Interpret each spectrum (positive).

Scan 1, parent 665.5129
strong (>30%): 313.2740 [C19H37O3+] 337.2733 [C21H37O3+] 575.5037
medium (5-30%): 311.2572 339.2892 [C21H39O3+] 497.2732 553.3328 609.3999 610.5413
weak (<5%): 263.2389 496.2707 552.3298 593.5170 608.3953
Interpretation: Tentative composition C41H70NaO5+. RT 452 s.

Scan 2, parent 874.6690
strong (>30%): 874.6686 [C52H93NO7P+ (precursor)]
medium (5-30%): 184.0726 [C5H15NO4P+] 764.5655 799.6660
weak (<5%): 441.2821 575.5066 579.5385 663.4561 665.4868 [C39H70O6P+] 787.6682 816.6898 857.7134 871.8794
Interpretation: ether phosphatidylcholine; PC O-44:7; C52H92NO7P; [M+H]+. RT 453 s.

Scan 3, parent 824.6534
strong (>30%): 184.0728 [C5H15NO4P+] 813.6863 824.6512 [C48H91NO7P+ (precursor)]
medium (5-30%): 795.6708
weak (<5%): 124.9990 612.6067 776.5927 814.6883
Interpretation: [M+H]+ of PC O-40:4, C48H90NO7P (rule-based lipid annotation). RT 456 s.

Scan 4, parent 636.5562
strong (>30%): 337.2750 [C21H37O3+] 339.2910 601.5207 [C39H69O4+ (H2O + NH3 lost)] 619.5310 [C39H71O5+ (NH3 lost)] 636.5580 [C39H74NO5+ (precursor)]
weak (<5%): 245.2278 263.2372 265.2542 527.4837
Interpretation: The ion is C39H74NO5+. Class: Glycerolipids. RT 456 s.

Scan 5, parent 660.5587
strong (>30%): 337.2746 [C21H37O3+] 339.2898 [C21H39O3+] 601.5210 [C39H69O4+ (C2H5NO lost)] 625.5216 [C41H69O4+ (H2O + NH3 lost)] 636.5578 660.5532 [C41H74NO5+ (precursor)]
medium (5-30%): 287.2382 [C20H31O+] 361.2756 619.5264 [C39H71O5+ (C2H3N lost)] 643.5312 [C41H71O5+ (NH3 lost)]
weak (<5%): 203.1783 263.2348 265.2539 269.2255 [C20H29+]
Interpretation: The ion is C41H74NO5+. RT 456 s.

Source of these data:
Run type: pooled QC
Method: QTOF positive mode
Dataset: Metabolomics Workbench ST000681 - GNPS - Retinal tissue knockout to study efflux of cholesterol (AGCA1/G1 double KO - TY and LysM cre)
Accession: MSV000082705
